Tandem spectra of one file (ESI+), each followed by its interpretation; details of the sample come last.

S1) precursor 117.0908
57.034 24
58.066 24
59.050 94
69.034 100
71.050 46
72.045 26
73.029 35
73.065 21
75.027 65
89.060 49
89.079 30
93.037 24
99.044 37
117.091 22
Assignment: Ion formula C6H13O2+; adduct and structure open. Retention 7.7 min.
Assigned peaks: 57.034: C3H5O+; 59.050: C3H7O+; 69.034: C4H5O+; 71.050: C4H7O+; 73.029: C3H5O2+; 73.065: C4H9O+; 89.060: C4H9O2+; 117.091: precursor

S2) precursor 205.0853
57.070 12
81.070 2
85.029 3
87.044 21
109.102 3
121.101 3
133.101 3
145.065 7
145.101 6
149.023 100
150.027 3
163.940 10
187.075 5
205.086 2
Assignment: Ion formula C12H13O3+; adduct and structure open. Retention 7.8 min.
Assigned peaks: 57.070: C4H9+; 87.044: C4H7O2+; 145.065: C10H9O+; 149.023: C8H5O3+; 187.075: C12H11O2+; 205.086: precursor

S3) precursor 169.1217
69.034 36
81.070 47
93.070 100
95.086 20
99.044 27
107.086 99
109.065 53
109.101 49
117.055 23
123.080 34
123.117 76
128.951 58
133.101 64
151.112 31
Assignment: Ion formula C10H17O2+; adduct and structure open. Retention 7.8 min.
Assigned peaks: 69.034: C4H5O+; 81.070: C6H9+; 93.070: C7H9+; 95.086: C7H11+; 99.044: C5H7O2+; 107.086: C8H11+; 109.065: C7H9O+; 109.101: C8H13+; 123.080: C8H11O+; 123.117: C9H15+; 133.101: C10H13+; 151.112: C10H15O+

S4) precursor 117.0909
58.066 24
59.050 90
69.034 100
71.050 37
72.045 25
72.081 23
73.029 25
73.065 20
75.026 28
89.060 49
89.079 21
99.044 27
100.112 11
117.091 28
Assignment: Ion formula C6H13O2+; adduct and structure open. Retention 7.8 min.
Assigned peaks: 59.050: C3H7O+; 69.034: C4H5O+; 71.050: C4H7O+; 73.029: C3H5O2+; 73.065: C4H9O+; 89.060: C4H9O2+; 117.091: precursor

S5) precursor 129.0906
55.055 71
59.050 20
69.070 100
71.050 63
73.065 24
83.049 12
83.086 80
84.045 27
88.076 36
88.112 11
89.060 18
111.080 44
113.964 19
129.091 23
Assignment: Likely formula C7H12O2 ([M+H]+, ion C7H13O2+). Retention 7.7 min.
Assigned peaks: 55.055: C4H7+; 59.050: C3H7O+; 69.070: C5H9+; 71.050: C4H7O+; 73.065: C4H9O+; 83.049: C5H7O+; 83.086: C6H11+; 111.080: C7H11O+; 129.091: precursor

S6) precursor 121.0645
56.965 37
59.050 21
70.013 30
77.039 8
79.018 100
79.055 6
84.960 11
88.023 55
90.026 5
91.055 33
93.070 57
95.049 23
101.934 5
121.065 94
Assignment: Ion formula C8H9O+; adduct and structure open. Retention 7.9 min.
Assigned peaks: 77.039: C6H5+; 79.018: C5H3O+; 79.055: C6H7+; 91.055: C7H7+; 93.070: C7H9+; 95.049: C6H7O+; 121.065: precursor

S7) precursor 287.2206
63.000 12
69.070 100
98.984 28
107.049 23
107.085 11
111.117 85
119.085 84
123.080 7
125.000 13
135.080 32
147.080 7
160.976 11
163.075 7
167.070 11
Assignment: Best structure, with high confidence: 2,2,4-Trimethyl-1,3-pentadienol diisobutyrate, CC(C)C(=O)OCC(C)(C)C(OC(=O)C(C)C)C(C)C (C16H30O4, [M+H]+). Class: Carboxylic acids and derivatives. Retention 7.7 min.
Assigned peaks: 69.070: C5H9+; 107.049: C7H7O+; 107.085: C8H11+; 111.117: C8H15+; 119.085: C9H11+; 123.080: C8H11O+; 135.080: C9H11O+; 147.080: C10H11O+
Chance of each structure for C16H30O4 [M+H]+: 2,2,4-Trimethyl-1,3-pentadienol diisobutyrate, CC(C)C(=O)OCC(C)(C)C(OC(=O)C(C)C)C(C)C, p=92%; other, p=8%

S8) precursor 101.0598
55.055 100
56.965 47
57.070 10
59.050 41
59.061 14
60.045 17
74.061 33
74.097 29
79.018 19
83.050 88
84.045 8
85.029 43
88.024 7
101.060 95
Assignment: Likely formula C5H8O2 ([M+H]+, ion C5H9O2+). Retention 7.8 min.
Assigned peaks: 55.055: C4H7+; 57.070: C4H9+; 59.050: C3H7O+; 83.050: C5H7O+; 85.029: C4H5O2+; 101.060: precursor
Chance of each structure for C5H8O2 [M+H]+: Acetylacetone, CC(=O)CC(C)=O, p=35%; 4-Oxopentanal, CC(=O)CCC=O, p=10%; Glutaraldehyde, O=CCCCC=O, p=9%; other, p=46%

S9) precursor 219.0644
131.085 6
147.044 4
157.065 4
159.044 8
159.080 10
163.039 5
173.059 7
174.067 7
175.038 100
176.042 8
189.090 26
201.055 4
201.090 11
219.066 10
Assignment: Ion formula C12H11O4+; adduct and structure open. Retention 7.8 min.
Assigned peaks: 131.085: C10H11+; 147.044: C9H7O2+; 157.065: C11H9O+; 159.044: C10H7O2+; 163.039: C9H7O3+; 173.059: C11H9O2+; 175.038: C10H7O3+; 201.055: C12H9O3+; 219.066: precursor

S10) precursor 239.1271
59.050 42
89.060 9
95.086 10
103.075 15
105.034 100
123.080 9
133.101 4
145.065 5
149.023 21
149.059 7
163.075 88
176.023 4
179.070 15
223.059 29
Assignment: Likely formula C13H18O4 ([M+H]+, ion C13H19O4+). Retention 8.0 min.
Assigned peaks: 59.050: C3H7O+; 89.060: C4H9O2+; 95.086: C7H11+; 103.075: C5H11O2+; 105.034: C7H5O+; 123.080: C8H11O+; 133.101: C10H13+; 145.065: C10H9O+; 149.059: C9H9O2+; 163.075: C10H11O2+; 179.070: C10H11O3+
Chance of each structure for C13H18O4 [M+H]+: 2-[2-(2-methoxyethoxy)ethoxy]-1-phenylethanone, COCCOCCOCC(=O)c1ccccc1, p=14%; 1-(2-hydroxypropoxy)propan-2-yl benzoate, CC(O)COCC(C)OC(=O)c1ccccc1, p=9%; other, p=77%

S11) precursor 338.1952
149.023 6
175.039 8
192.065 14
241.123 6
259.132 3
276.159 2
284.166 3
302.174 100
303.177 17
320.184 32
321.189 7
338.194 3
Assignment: Likely formula C18H27NO5 ([M+H]+, ion C18H28NO5+). Retention 7.8 min.
Assigned peaks: 149.023: C8H5O3+; 175.039: C10H7O3+; 192.065: C10H10NO3+; 241.123: C16H17O2+; 302.174: C18H24NO3+; 320.184: C18H26NO4+; 338.194: precursor

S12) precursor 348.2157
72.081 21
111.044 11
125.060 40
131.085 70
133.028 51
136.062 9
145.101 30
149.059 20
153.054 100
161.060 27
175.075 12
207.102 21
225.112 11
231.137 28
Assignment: Ion formula C20H30NO4+; adduct and structure open. Retention 7.7 min.
Assigned peaks: 72.081: C4H10N+; 111.044: C6H7O2+; 125.060: C7H9O2+; 131.085: C10H11+; 133.028: C8H5O2+; 145.101: C11H13+; 149.059: C9H9O2+; 153.054: C8H9O3+; 161.060: C10H9O2+; 175.075: C11H11O2+; 207.102: C12H15O3+; 225.112: C12H17O4+; 231.137: C15H19O2+

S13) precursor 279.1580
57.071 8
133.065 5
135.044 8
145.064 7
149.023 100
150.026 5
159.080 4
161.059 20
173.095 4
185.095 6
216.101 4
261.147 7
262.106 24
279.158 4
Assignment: Likely formula C16H22O4 ([M+H]+, ion C16H23O4+). Retention 7.6 min.
Assigned peaks: 57.071: C4H9+; 133.065: C9H9O+; 135.044: C8H7O2+; 145.064: C10H9O+; 149.023: C8H5O3+; 161.059: C10H9O2+; 185.095: C13H13O+; 261.147: C16H21O3+; 279.158: precursor

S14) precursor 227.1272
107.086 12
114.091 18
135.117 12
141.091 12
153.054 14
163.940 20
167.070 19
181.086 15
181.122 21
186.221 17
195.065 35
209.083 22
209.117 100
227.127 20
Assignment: Likely formula C12H18O4 ([M+H]+, ion C12H19O4+). Retention 8.0 min.
Assigned peaks: 107.086: C8H11+; 135.117: C10H15+; 141.091: C8H13O2+; 153.054: C8H9O3+; 167.070: C9H11O3+; 181.086: C10H13O3+; 181.122: C11H17O2+; 209.117: C12H17O3+; 227.127: precursor

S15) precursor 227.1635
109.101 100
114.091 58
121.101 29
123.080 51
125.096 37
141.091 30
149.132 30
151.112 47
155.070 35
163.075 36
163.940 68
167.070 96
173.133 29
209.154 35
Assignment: Likely formula C13H22O3 ([M+H]+, ion C13H23O3+). Retention 7.8 min.
Assigned peaks: 109.101: C8H13+; 121.101: C9H13+; 123.080: C8H11O+; 125.096: C8H13O+; 141.091: C8H13O2+; 149.132: C11H17+; 151.112: C10H15O+; 155.070: C8H11O3+; 173.133: C13H17+; 209.154: C13H21O2+

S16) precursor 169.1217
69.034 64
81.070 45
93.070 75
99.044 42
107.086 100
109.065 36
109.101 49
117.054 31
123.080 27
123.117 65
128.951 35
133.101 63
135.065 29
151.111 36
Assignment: Ion formula C10H17O2+; adduct and structure open. Retention 7.6 min.
Assigned peaks: 69.034: C4H5O+; 81.070: C6H9+; 93.070: C7H9+; 99.044: C5H7O2+; 107.086: C8H11+; 109.065: C7H9O+; 109.101: C8H13+; 123.080: C8H11O+; 123.117: C9H15+; 133.101: C10H13+; 151.111: C10H15O+

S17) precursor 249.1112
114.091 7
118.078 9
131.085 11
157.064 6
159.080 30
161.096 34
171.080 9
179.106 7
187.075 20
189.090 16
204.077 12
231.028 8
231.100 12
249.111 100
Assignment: Ion formula C14H17O4+; adduct and structure open. Retention 7.8 min.
Assigned peaks: 118.078: C9H10+•; 131.085: C10H11+; 157.064: C11H9O+; 159.080: C11H11O+; 161.096: C11H13O+; 171.080: C12H11O+; 179.106: C11H15O2+; 187.075: C12H11O2+; 189.090: C12H13O2+; 204.077: C12H12O3+•; 231.100: C14H15O3+; 249.111: precursor

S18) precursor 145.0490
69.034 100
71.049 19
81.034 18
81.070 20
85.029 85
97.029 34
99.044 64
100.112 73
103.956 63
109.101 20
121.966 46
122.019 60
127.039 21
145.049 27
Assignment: Ion formula C6H9O4+; adduct and structure open. Retention 7.6 min.
Assigned peaks: 69.034: C4H5O+; 71.049: C4H7O+; 81.034: C5H5O+; 85.029: C4H5O2+; 97.029: C5H5O2+; 99.044: C5H7O2+; 127.039: C6H7O3+; 145.049: precursor

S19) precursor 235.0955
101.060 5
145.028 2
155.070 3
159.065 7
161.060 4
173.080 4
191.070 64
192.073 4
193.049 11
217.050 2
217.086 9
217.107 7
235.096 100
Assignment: Ion formula C13H15O4+; adduct and structure open. Retention 7.9 min.
Assigned peaks: 101.060: C5H9O2+; 155.070: C8H11O3+; 159.065: C7H11O4+; 161.060: C10H9O2+; 191.070: C11H11O3+; 193.049: C10H9O4+; 217.086: C13H13O3+; 235.096: precursor

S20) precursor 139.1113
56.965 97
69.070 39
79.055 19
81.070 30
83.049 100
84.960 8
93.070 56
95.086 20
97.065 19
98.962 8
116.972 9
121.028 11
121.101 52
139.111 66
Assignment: Ion formula C9H15O+; adduct and structure open. Retention 7.9 min.
Assigned peaks: 69.070: C5H9+; 79.055: C6H7+; 81.070: C6H9+; 83.049: C5H7O+; 93.070: C7H9+; 95.086: C7H11+; 97.065: C6H9O+; 121.101: C9H13+; 139.111: precursor

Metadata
Organisms in the study include: Bacteria, Fungi
Instrument: Q Exactive Plus
Study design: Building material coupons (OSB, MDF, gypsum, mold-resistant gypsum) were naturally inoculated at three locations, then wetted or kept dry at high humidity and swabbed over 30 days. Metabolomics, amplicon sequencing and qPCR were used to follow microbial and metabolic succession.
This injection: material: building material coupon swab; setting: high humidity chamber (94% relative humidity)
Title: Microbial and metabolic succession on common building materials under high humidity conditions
Keywords: metabolomics, built environment
